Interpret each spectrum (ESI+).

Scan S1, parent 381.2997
mz 81.070 intensity 37 "C6H9+"
mz 83.086 intensity 23 "C6H11+"
mz 93.070 intensity 20 "C7H9+"
mz 95.086 intensity 77 "C7H11+"
mz 107.086 intensity 42 "C8H11+"
mz 109.102 intensity 100 "C8H13+"
mz 119.086 intensity 38 "C9H11+"
mz 121.101 intensity 42
mz 123.081 intensity 61
mz 123.117 intensity 49 "C9H15+"
mz 125.096 intensity 19 "C8H13O+"
mz 133.101 intensity 27
mz 135.117 intensity 27 "C10H15+"
mz 137.133 intensity 22 "C10H17+"
mz 149.132 intensity 30 "C11H17+"
mz 345.279 intensity 23 "C23H37O2+ loss of 2 H2O"
mz 351.232 intensity 24
mz 363.289 intensity 32 "C23H39O3+ loss of H2O"
Composition C23H41O4+; not identified further. Elutes at 640 s.

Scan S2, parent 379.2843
mz 81.071 intensity 41 "C6H9+"
mz 83.086 intensity 30 "C6H11+"
mz 95.086 intensity 77 "C7H11+"
mz 107.086 intensity 56 "C8H11+"
mz 109.065 intensity 34 "C7H9O+"
mz 109.101 intensity 84 "C8H13+"
mz 119.086 intensity 31 "C9H11+"
mz 121.101 intensity 63
mz 123.044 intensity 33 "C7H7O2+"
mz 123.081 intensity 100
mz 123.117 intensity 58 "C9H15+"
mz 133.101 intensity 39
mz 135.117 intensity 32 "C10H15+"
mz 137.096 intensity 32
mz 149.096 intensity 40 "C10H13O+"
mz 149.133 intensity 38 "C11H17+"
mz 319.263 intensity 34
mz 379.285 intensity 38 "C23H39O4+ (precursor)"
Composition C23H39O4+; not identified further. Elutes at 656 s.

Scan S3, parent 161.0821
mz 79.030 intensity 16 "C4H3N2+ loss of C4H6N2"
mz 92.050 intensity 2
mz 93.045 intensity 21 "C5H5N2+ loss of C3H4N2"
mz 95.061 intensity 4 "C5H7N2+ loss of C3H2N2"
mz 96.045 intensity 3
mz 107.061 intensity 4 "C6H7N2+ loss of C2H2N2"
mz 108.056 intensity 2
mz 111.056 intensity 2
mz 119.061 intensity 3
mz 120.056 intensity 87 "C6H6N3+ loss of C2H3N"
mz 121.064 intensity 76 "C6H7N3+•"
mz 134.072 intensity 12 "C7H8N3+ loss of HCN"
mz 138.066 intensity 20
mz 139.070 intensity 2
mz 161.082 intensity 100 "C8H9N4+ (precursor)"
Composition C8H9N4+; not identified further. Elutes at 714 s.

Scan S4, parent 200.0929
mz 81.045 intensity 5 "C4H5N2+ loss of C6H5N3"
mz 105.045 intensity 5 "C6H5N2+ loss of C4H5N3"
mz 109.040 intensity 31
mz 118.040 intensity 54 "C6H4N3+ loss of C4H6N2"
mz 119.048 intensity 3
mz 120.056 intensity 5 "C6H6N3+ loss of C4H4N2"
mz 122.072 intensity 6 "C6H8N3+ loss of C4H2N2"
mz 132.056 intensity 17 "C7H6N3+ loss of C3H4N2"
mz 133.064 intensity 29 "C7H7N3+•"
mz 136.051 intensity 73
mz 138.066 intensity 3
mz 146.070 intensity 4
mz 150.066 intensity 4
mz 159.067 intensity 98 "C8H7N4+ loss of C2H3N"
mz 160.074 intensity 100 "C8H8N4+•"
mz 173.082 intensity 13 "C9H9N4+ loss of HCN"
mz 177.077 intensity 7
mz 200.093 intensity 86 "C10H10N5+ (precursor)"
Composition C10H10N5+; not identified further. Elutes at 700 s.

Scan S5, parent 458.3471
mz 81.070 intensity 24 "C6H9+"
mz 85.102 intensity 27 "C6H13+"
mz 89.060 intensity 91
mz 93.070 intensity 28 "C7H9+"
mz 95.086 intensity 48 "C7H11+"
mz 107.086 intensity 24 "C8H11+"
mz 109.065 intensity 28 "C7H9O+"
mz 109.102 intensity 52 "C8H13+"
mz 121.065 intensity 89 "C8H9O+"
mz 121.101 intensity 29
mz 123.081 intensity 36
mz 123.117 intensity 27 "C9H15+"
mz 133.086 intensity 68
mz 149.096 intensity 23 "C10H13O+"
mz 165.091 intensity 61 "C10H13O2+"
mz 247.206 intensity 23 "C17H27O+"
mz 291.232 intensity 26
mz 315.180 intensity 100 "C16H27O6+ loss of C9H21N"
Composition C25H48NO6+; not identified further. Likely class: Benzene and substituted derivatives. Elutes at 638 s.

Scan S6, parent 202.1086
mz 79.030 intensity 11 "C4H3N2+ loss of C6H9N3"
mz 81.045 intensity 3
mz 93.045 intensity 11 "C5H5N2+ loss of C5H7N3"
mz 95.061 intensity 2
mz 119.061 intensity 2
mz 120.056 intensity 21 "C6H6N3+ loss of C4H6N2"
mz 121.064 intensity 7
mz 134.072 intensity 6 "C7H8N3+ loss of C3H4N2"
mz 136.087 intensity 3
mz 138.066 intensity 2
mz 150.066 intensity 2
mz 161.082 intensity 100 "C8H9N4+ loss of C2H3N"
mz 162.090 intensity 3
mz 175.098 intensity 4 "C9H11N4+ loss of HCN"
mz 179.093 intensity 18
mz 202.109 intensity 38 "C10H12N5+ (precursor)"
Composition C10H12N5+; not identified further. Elutes at 689 s.

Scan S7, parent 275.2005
mz 81.071 intensity 25 "C6H9+ loss of C12H18O2"
mz 93.070 intensity 28 "C7H9+ loss of C11H18O2"
mz 95.086 intensity 33 "C7H11+ loss of C11H16O2"
mz 105.070 intensity 21 "C8H9+ loss of C10H18O2"
mz 107.086 intensity 26 "C8H11+ loss of C10H16O2"
mz 109.102 intensity 25 "C8H13+ loss of C10H14O2"
mz 119.086 intensity 35 "C9H11+ loss of C9H16O2"
mz 121.101 intensity 36
mz 133.101 intensity 30
mz 135.117 intensity 23 "C10H15+ loss of C8H12O2"
mz 145.101 intensity 23 "C11H13+ loss of C7H14O2"
mz 147.117 intensity 24 "C11H15+ loss of C7H12O2"
mz 159.117 intensity 26 "C12H15+ loss of C6H12O2"
mz 161.132 intensity 20 "C12H17+ loss of C6H10O2"
mz 173.132 intensity 20 "C13H17+ loss of C5H10O2"
mz 215.179 intensity 57 "C16H23+ loss of C2H4O2"
mz 257.190 intensity 29 "C18H25O+ loss of H2O"
mz 275.201 intensity 100 "C18H27O2+ (precursor)"
Composition C18H27O2+; not identified further. Elutes at 634 s.

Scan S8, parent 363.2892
mz 81.071 intensity 44 "C6H9+"
mz 89.060 intensity 43
mz 95.086 intensity 69 "C7H11+"
mz 107.086 intensity 57 "C8H11+"
mz 109.065 intensity 33 "C7H9O+"
mz 109.102 intensity 100 "C8H13+"
mz 119.086 intensity 42 "C9H11+"
mz 121.101 intensity 61
mz 123.081 intensity 85
mz 123.117 intensity 54 "C9H15+"
mz 133.101 intensity 49
mz 135.117 intensity 30 "C10H15+"
mz 147.117 intensity 28 "C11H15+"
mz 149.133 intensity 32 "C11H17+"
mz 251.047 intensity 66
mz 289.216 intensity 73 "C19H29O2+ loss of C4H10O"
mz 345.243 intensity 41
mz 363.290 intensity 36 "C23H39O3+ (precursor)"
Likely formula C23H38O3 ([M+H]+, ion C23H39O3+). Elutes at 654 s.

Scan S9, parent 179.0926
mz 81.045 intensity 5 "C4H5N2+ loss of C4H6N2O"
mz 95.061 intensity 25 "C5H7N2+ loss of C3H4N2O"
mz 96.056 intensity 6 "C4H6N3+ loss of C4H5NO"
mz 97.040 intensity 3
mz 97.077 intensity 3
mz 110.072 intensity 4 "C5H8N3+ loss of C3H3NO"
mz 119.086 intensity 3
mz 120.056 intensity 5 "C6H6N3+ loss of C2H5NO"
mz 121.102 intensity 5
mz 123.080 intensity 3
mz 124.087 intensity 2
mz 136.087 intensity 3
mz 137.082 intensity 100 "C6H9N4+ loss of C2H2O"
mz 138.066 intensity 4 "C6H8N3O+ loss of C2H3N"
mz 138.103 intensity 5
mz 161.082 intensity 5 "C8H9N4+ loss of H2O"
mz 162.102 intensity 4
mz 179.093 intensity 21 "C8H11N4O+ (precursor)"
Composition C8H11N4O+; not identified further. Elutes at 692 s.

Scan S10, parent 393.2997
mz 81.070 intensity 21 "C6H9+"
mz 95.086 intensity 45 "C7H11+"
mz 97.065 intensity 21 "C6H9O+"
mz 107.086 intensity 27 "C8H11+"
mz 109.065 intensity 20 "C7H9O+"
mz 109.102 intensity 51 "C8H13+"
mz 119.086 intensity 28 "C9H11+"
mz 121.101 intensity 40
mz 123.081 intensity 100
mz 123.117 intensity 24 "C9H15+"
mz 133.101 intensity 24
mz 135.117 intensity 16 "C10H15+"
mz 137.096 intensity 25
mz 149.097 intensity 16 "C10H13O+"
mz 163.112 intensity 16 "C11H15O+"
mz 165.091 intensity 24 "C10H13O2+"
mz 173.097 intensity 17 "C12H13O+"
mz 189.127 intensity 26 "C13H17O+"
Composition C24H41O4+; not identified further. Elutes at 661 s.

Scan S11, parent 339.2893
mz 81.071 intensity 32 "C6H9+"
mz 83.086 intensity 21 "C6H11+"
mz 85.065 intensity 18 "C5H9O+"
mz 95.086 intensity 65 "C7H11+"
mz 97.102 intensity 16 "C7H13+"
mz 107.086 intensity 22 "C8H11+"
mz 109.102 intensity 100 "C8H13+"
mz 119.086 intensity 13 "C9H11+"
mz 121.101 intensity 30
mz 123.081 intensity 19
mz 123.117 intensity 66 "C9H15+"
mz 135.117 intensity 19 "C10H15+"
mz 137.133 intensity 22 "C10H17+"
mz 149.133 intensity 26 "C11H17+ loss of C10H22O3"
mz 151.148 intensity 23 "C11H19+ loss of C10H20O3"
mz 163.148 intensity 17 "C12H19+ loss of C9H20O3"
mz 189.127 intensity 14
mz 321.278 intensity 20
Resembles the [M+H]+ spectrum of FA 20:2 (m/z 309.2788); the precursor differs by +CH2O. That gives C21H38O3 ([M+H]+). The formula is firmer than the structure. Elutes at 651 s.

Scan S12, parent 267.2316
mz 81.070 intensity 19 "C6H9+ loss of C11H22O2"
mz 83.086 intensity 19 "C6H11+ loss of C11H20O2"
mz 85.065 intensity 51 "C5H9O+ loss of C12H22O"
mz 95.086 intensity 46 "C7H11+ loss of C10H20O2"
mz 107.086 intensity 33 "C8H11+ loss of C9H20O2"
mz 109.101 intensity 100 "C8H13+ loss of C9H18O2"
mz 119.086 intensity 12 "C9H11+ loss of C8H20O2"
mz 121.101 intensity 29
mz 123.117 intensity 42 "C9H15+ loss of C8H16O2"
mz 125.096 intensity 11 "C8H13O+ loss of C9H18O"
mz 127.112 intensity 14 "C8H15O+ loss of C9H16O"
mz 135.117 intensity 38 "C10H15+ loss of C7H16O2"
mz 137.132 intensity 10 "C10H17+ loss of C7H14O2"
mz 149.133 intensity 10 "C11H17+ loss of C6H14O2"
mz 151.148 intensity 16 "C11H19+ loss of C6H12O2"
mz 175.148 intensity 11
mz 191.179 intensity 28 "C14H23+ loss of C3H8O2"
mz 231.211 intensity 16 "C17H27+ loss of 2 H2O"
Likely formula C17H30O2 ([M+H]+, ion C17H31O2+). Elutes at 626 s.

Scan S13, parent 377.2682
mz 81.071 intensity 15 "C6H9+"
mz 93.070 intensity 9 "C7H9+"
mz 95.086 intensity 24 "C7H11+"
mz 107.086 intensity 17 "C8H11+"
mz 109.065 intensity 12 "C7H9O+"
mz 109.102 intensity 30 "C8H13+"
mz 119.086 intensity 15 "C9H11+"
mz 121.101 intensity 26
mz 123.081 intensity 100
mz 123.117 intensity 16 "C9H15+"
mz 133.101 intensity 15
mz 135.117 intensity 11 "C10H15+"
mz 137.096 intensity 9
mz 149.133 intensity 10 "C11H17+"
mz 159.117 intensity 10 "C12H15+"
mz 163.112 intensity 10 "C11H15O+"
mz 189.127 intensity 11 "C13H17O+ loss of C10H20O3"
mz 377.268 intensity 37 "C23H37O4+ (precursor)"
Ion formula probably C23H37O4+. Elutes at 644 s.

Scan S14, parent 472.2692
mz 91.055 intensity 100 "C7H7+"
mz 109.102 intensity 3
mz 111.117 intensity 45 "C8H15+"
mz 127.112 intensity 3
mz 149.023 intensity 2
mz 199.169 intensity 14 "C12H23O2+"
mz 257.081 intensity 2
Composition C27H38NO6+; not identified further. Elutes at 657 s.

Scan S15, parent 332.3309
mz 81.071 intensity 1
mz 91.055 intensity 44 "C7H7+"
mz 95.086 intensity 1
mz 109.101 intensity 2
mz 119.086 intensity 1
mz 187.112 intensity 3
mz 240.268 intensity 26 "C16H34N+ loss of C7H8"
mz 332.331 intensity 100 "C23H42N+ (precursor)"
Composition C23H42N+; not identified further. Likely class: Benzene and substituted derivatives. Elutes at 638 s.

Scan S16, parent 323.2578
mz 81.070 intensity 35 "C6H9+"
mz 83.086 intensity 25 "C6H11+"
mz 93.070 intensity 20 "C7H9+"
mz 95.086 intensity 74 "C7H11+"
mz 107.086 intensity 51 "C8H11+"
mz 109.102 intensity 100 "C8H13+"
mz 119.086 intensity 30 "C9H11+"
mz 121.101 intensity 52
mz 123.081 intensity 49
mz 123.117 intensity 53 "C9H15+"
mz 125.096 intensity 22 "C8H13O+ loss of C12H22O2"
mz 133.101 intensity 28
mz 135.117 intensity 39 "C10H15+ loss of C10H20O3"
mz 137.096 intensity 32
mz 137.133 intensity 21 "C10H17+ loss of C10H18O3"
mz 149.133 intensity 35 "C11H17+ loss of C9H18O3"
mz 305.246 intensity 36
mz 323.257 intensity 21 "C20H35O3+ (precursor)"
Composition C20H35O3+; not identified further. Elutes at 631 s.

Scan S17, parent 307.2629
mz 81.070 intensity 21 "C6H9+"
mz 83.086 intensity 26 "C6H11+"
mz 85.065 intensity 34 "C5H9O+"
mz 95.086 intensity 44 "C7H11+"
mz 107.086 intensity 43 "C8H11+"
mz 109.102 intensity 100 "C8H13+ loss of C12H22O2"
mz 119.086 intensity 18 "C9H11+ loss of C11H24O2"
mz 121.101 intensity 40
mz 123.081 intensity 15
mz 123.117 intensity 75 "C9H15+ loss of C11H20O2"
mz 125.096 intensity 31 "C8H13O+ loss of C12H22O"
mz 133.101 intensity 18
mz 135.117 intensity 35 "C10H15+ loss of C10H20O2"
mz 149.133 intensity 34 "C11H17+ loss of C9H18O2"
mz 151.148 intensity 17 "C11H19+ loss of C9H16O2"
mz 167.143 intensity 13 "C11H19O+ loss of C9H16O"
mz 191.179 intensity 23 "C14H23+ loss of C6H12O2"
mz 231.211 intensity 14 "C17H27+ loss of C3H8O2"
Composition C20H35O2+; not identified further. Elutes at 647 s.

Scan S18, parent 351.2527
mz 81.070 intensity 48 "C6H9+"
mz 83.086 intensity 26 "C6H11+"
mz 95.086 intensity 79 "C7H11+"
mz 97.065 intensity 29 "C6H9O+"
mz 107.086 intensity 50 "C8H11+"
mz 109.065 intensity 24 "C7H9O+"
mz 109.102 intensity 100 "C8H13+"
mz 119.086 intensity 38 "C9H11+"
mz 121.101 intensity 62
mz 123.081 intensity 93
mz 123.117 intensity 51 "C9H15+"
mz 133.101 intensity 42
mz 135.081 intensity 26 "C9H11O+"
mz 135.117 intensity 34 "C10H15+"
mz 137.096 intensity 39
mz 139.075 intensity 29 "C8H11O2+"
mz 149.133 intensity 29 "C11H17+"
mz 151.112 intensity 29 "C10H15O+"
Composition C21H35O4+; not identified further. Elutes at 630 s.
Possible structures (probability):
- CCC1OC(=O)C(C)C(O)C(C)C(O)C(C)CC(C)C(=O)C(C)=CC1C as [M+H-H2O]+, p=6%
- CCC1OC(=O)C(C)=CC(C)C(O)C(C)CC(C)C(=O)C(C)=CC1C as [M+H]+, p=4%
- none of these, p=90%

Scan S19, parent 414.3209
mz 81.070 intensity 25 "C6H9+"
mz 83.086 intensity 20 "C6H11+"
mz 89.060 intensity 48
mz 93.070 intensity 22 "C7H9+"
mz 95.086 intensity 50 "C7H11+"
mz 107.086 intensity 26 "C8H11+"
mz 109.102 intensity 70 "C8H13+"
mz 121.065 intensity 75 "C8H9O+"
mz 121.101 intensity 31
mz 123.081 intensity 32
mz 123.117 intensity 42 "C9H15+"
mz 133.086 intensity 28
mz 137.132 intensity 20 "C10H17+"
mz 149.133 intensity 21 "C11H17+"
mz 165.091 intensity 48 "C10H13O2+"
mz 271.154 intensity 100 "C14H23O5+ loss of C9H21N"
mz 361.310 intensity 19
mz 379.322 intensity 21
Composition C23H44NO5+; not identified further. Elutes at 639 s.

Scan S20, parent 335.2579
mz 81.071 intensity 21 "C6H9+"
mz 95.086 intensity 31 "C7H11+"
mz 107.086 intensity 20 "C8H11+"
mz 109.101 intensity 42 "C8H13+"
mz 119.086 intensity 20 "C9H11+"
mz 121.101 intensity 26
mz 123.081 intensity 74
mz 123.117 intensity 22 "C9H15+"
mz 133.101 intensity 16
mz 135.117 intensity 23 "C10H15+"
mz 137.096 intensity 16
mz 139.075 intensity 14 "C8H11O2+ loss of C13H24O"
mz 147.117 intensity 14 "C11H15+ loss of C10H20O3"
mz 159.117 intensity 12 "C12H15+ loss of C9H20O3"
mz 163.112 intensity 20 "C11H15O+ loss of C10H20O2"
mz 275.236 intensity 25
mz 303.232 intensity 100 "C20H31O2+ loss of CH4O"
mz 335.258 intensity 18 "C21H35O3+ (precursor)"
Likely formula C21H34O3 ([M+H]+, ion C21H35O3+). Elutes at 659 s.

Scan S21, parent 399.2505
mz 83.086 intensity 24 "C6H11+"
mz 95.086 intensity 3
mz 98.985 intensity 20 "H4O4P+"
mz 101.096 intensity 26 "C6H13O+ (*CCOCCCC)"
mz 109.101 intensity 4
mz 121.101 intensity 2
mz 123.081 intensity 3
mz 123.117 intensity 2
mz 125.000 intensity 6 "C2H6O4P+"
mz 143.010 intensity 17 "C2H8O5P+"
mz 199.073 intensity 100 "C6H16O5P+"
mz 243.099 intensity 3 "C8H20O6P+ loss of C10H20O"
mz 299.162 intensity 37 "C12H28O6P+ (*OP(=O)(OCCOCCCC)OCCOCCCC)"
mz 399.251 intensity 8 "C18H40O7P+ (precursor)"
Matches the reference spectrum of Tri(butoxyethyl)phosphate. Formula C18H39O7P, ion [M+H]+, structure C(C)CCOCCOP(=O)(OCCOCCCC)OCCOCCCC. Elutes at 631 s.

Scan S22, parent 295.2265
mz 81.070 intensity 62 "C6H9+"
mz 83.086 intensity 41 "C6H11+"
mz 93.070 intensity 49 "C7H9+"
mz 95.086 intensity 89 "C7H11+"
mz 97.065 intensity 41 "C6H9O+ loss of C12H22O2"
mz 107.086 intensity 61 "C8H11+ loss of C10H20O3"
mz 109.102 intensity 94 "C8H13+ loss of C10H18O3"
mz 119.086 intensity 50 "C9H11+ loss of C9H20O3"
mz 121.101 intensity 75
mz 123.081 intensity 100
mz 123.117 intensity 43 "C9H15+ loss of C9H16O3"
mz 133.101 intensity 40
mz 135.117 intensity 41 "C10H15+ loss of C8H16O3"
mz 149.132 intensity 39 "C11H17+ loss of C7H14O3"
mz 199.148 intensity 38 "C15H19+ loss of C3H12O3"
mz 277.159 intensity 35
mz 277.216 intensity 71 "C18H29O2+ loss of H2O"
mz 295.229 intensity 44 "C18H31O3+ (precursor)"
Composition C18H31O3+; not identified further. Elutes at 622 s.

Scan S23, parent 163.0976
mz 81.045 intensity 31 "C4H5N2+ loss of C4H6N2"
mz 82.053 intensity 32
mz 95.061 intensity 10 "C5H7N2+ loss of C3H4N2"
mz 97.077 intensity 15 "C5H9N2+ loss of C3H2N2"
mz 121.076 intensity 3
mz 121.101 intensity 3
mz 122.072 intensity 100 "C6H8N3+ loss of C2H3N"
mz 123.079 intensity 35
mz 136.087 intensity 44 "C7H10N3+ loss of HCN"
mz 140.082 intensity 14
mz 163.098 intensity 83 "C8H11N4+ (precursor)"
Composition C8H11N4+; not identified further. Elutes at 670 s.

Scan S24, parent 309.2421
mz 81.070 intensity 33 "C6H9+"
mz 83.086 intensity 22 "C6H11+"
mz 85.065 intensity 17 "C5H9O+"
mz 93.070 intensity 17 "C7H9+"
mz 95.086 intensity 63 "C7H11+"
mz 97.065 intensity 15 "C6H9O+"
mz 107.086 intensity 34 "C8H11+"
mz 109.101 intensity 100 "C8H13+"
mz 111.081 intensity 17 "C7H11O+ loss of C12H22O2"
mz 119.086 intensity 18 "C9H11+ loss of C10H22O3"
mz 121.101 intensity 37
mz 123.081 intensity 46
mz 123.117 intensity 36 "C9H15+ loss of C10H18O3"
mz 133.101 intensity 16
mz 135.117 intensity 25 "C10H15+ loss of C9H18O3"
mz 137.133 intensity 19 "C10H17+ loss of C9H16O3"
mz 149.132 intensity 24 "C11H17+ loss of C8H16O3"
mz 291.231 intensity 24
Composition C19H33O3+; not identified further. Elutes at 624 s.

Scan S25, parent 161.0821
mz 79.030 intensity 16 "C4H3N2+ loss of C4H6N2"
mz 81.045 intensity 2
mz 93.045 intensity 20 "C5H5N2+ loss of C3H4N2"
mz 95.061 intensity 2
mz 96.045 intensity 2
mz 105.070 intensity 2
mz 107.061 intensity 5 "C6H7N2+ loss of C2H2N2"
mz 108.056 intensity 2
mz 111.055 intensity 2
mz 119.061 intensity 2
mz 119.086 intensity 3
mz 120.056 intensity 85 "C6H6N3+ loss of C2H3N"
mz 121.064 intensity 75 "C6H7N3+•"
mz 133.101 intensity 2
mz 134.072 intensity 12 "C7H8N3+ loss of HCN"
mz 138.066 intensity 20
mz 139.070 intensity 2
mz 161.082 intensity 100 "C8H9N4+ (precursor)"
Composition C8H9N4+; not identified further. Elutes at 677 s.

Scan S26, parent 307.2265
mz 81.070 intensity 32 "C6H9+"
mz 93.070 intensity 19 "C7H9+"
mz 95.086 intensity 60 "C7H11+"
mz 105.070 intensity 19 "C8H9+"
mz 107.086 intensity 36 "C8H11+"
mz 109.101 intensity 75 "C8H13+ loss of C11H18O3"
mz 119.086 intensity 36 "C9H11+ loss of C10H20O3"
mz 121.101 intensity 28
mz 123.081 intensity 33
mz 123.117 intensity 30 "C9H15+ loss of C10H16O3"
mz 133.101 intensity 36
mz 135.117 intensity 100 "C10H15+ loss of C9H16O3"
mz 149.133 intensity 22 "C11H17+ loss of C8H14O3"
mz 159.117 intensity 16 "C12H15+ loss of C7H16O3"
mz 175.148 intensity 72 "C13H19+ loss of C6H12O3"
mz 177.127 intensity 28 "C12H17O+ loss of C7H14O2"
mz 275.200 intensity 20
mz 307.226 intensity 25 "C19H31O3+ (precursor)"
Composition C19H31O3+; not identified further. Elutes at 635 s.

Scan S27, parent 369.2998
mz 81.071 intensity 41 "C6H9+"
mz 83.086 intensity 34 "C6H11+"
mz 95.086 intensity 78 "C7H11+"
mz 97.102 intensity 29 "C7H13+"
mz 107.086 intensity 40 "C8H11+"
mz 109.102 intensity 100 "C8H13+"
mz 111.081 intensity 25 "C7H11O+"
mz 119.086 intensity 27 "C9H11+"
mz 121.101 intensity 54
mz 123.081 intensity 42
mz 123.117 intensity 67 "C9H15+"
mz 135.117 intensity 29 "C10H15+"
mz 137.096 intensity 37
mz 137.133 intensity 24 "C10H17+"
mz 149.133 intensity 29 "C11H17+"
mz 155.107 intensity 24 "C9H15O2+"
mz 305.284 intensity 27
mz 333.278 intensity 54
Level 3: related to FA 18:2, with +C4H8O2 (+88.0524 Da). Likely C22H40O4, observed as [M+H]+. The scaffold is a hypothesis. Elutes at 641 s.

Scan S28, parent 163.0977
mz 81.045 intensity 31 "C4H5N2+ loss of C4H6N2"
mz 82.053 intensity 31
mz 95.061 intensity 12 "C5H7N2+ loss of C3H4N2"
mz 97.076 intensity 18 "C5H9N2+ loss of C3H2N2"
mz 98.072 intensity 2
mz 121.076 intensity 3
mz 122.071 intensity 100 "C6H8N3+ loss of C2H3N"
mz 123.079 intensity 33
mz 136.087 intensity 51 "C7H10N3+ loss of HCN"
mz 140.082 intensity 13
mz 163.098 intensity 86 "C8H11N4+ (precursor)"
Composition C8H11N4+; not identified further. Elutes at 712 s.

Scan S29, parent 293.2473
mz 81.070 intensity 31 "C6H9+"
mz 83.086 intensity 20 "C6H11+"
mz 85.065 intensity 32 "C5H9O+"
mz 95.086 intensity 73 "C7H11+ loss of C12H22O2"
mz 97.065 intensity 17 "C6H9O+ loss of C13H24O"
mz 107.086 intensity 37 "C8H11+ loss of C11H22O2"
mz 109.102 intensity 100 "C8H13+ loss of C11H20O2"
mz 119.086 intensity 21 "C9H11+ loss of C10H22O2"
mz 121.101 intensity 44
mz 123.081 intensity 47
mz 123.117 intensity 50 "C9H15+ loss of C10H18O2"
mz 133.101 intensity 20
mz 135.117 intensity 30 "C10H15+ loss of C9H18O2"
mz 137.132 intensity 21 "C10H17+ loss of C9H16O2"
mz 149.133 intensity 15 "C11H17+ loss of C8H16O2"
mz 161.132 intensity 15 "C12H17+ loss of C7H16O2"
mz 177.164 intensity 23 "C13H21+ loss of C6H12O2"
mz 217.195 intensity 19 "C16H25+ loss of C3H8O2"
Likely formula C19H32O2 ([M+H]+, ion C19H33O2+). Likely class: Fatty Acyls. Elutes at 642 s.

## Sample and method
Source given for the study: environmental samples
Instrument: Q Exactive
Sample: extract: PPL solid-phase extraction; material: seawater dissolved organic matter; method: positive mode
Study: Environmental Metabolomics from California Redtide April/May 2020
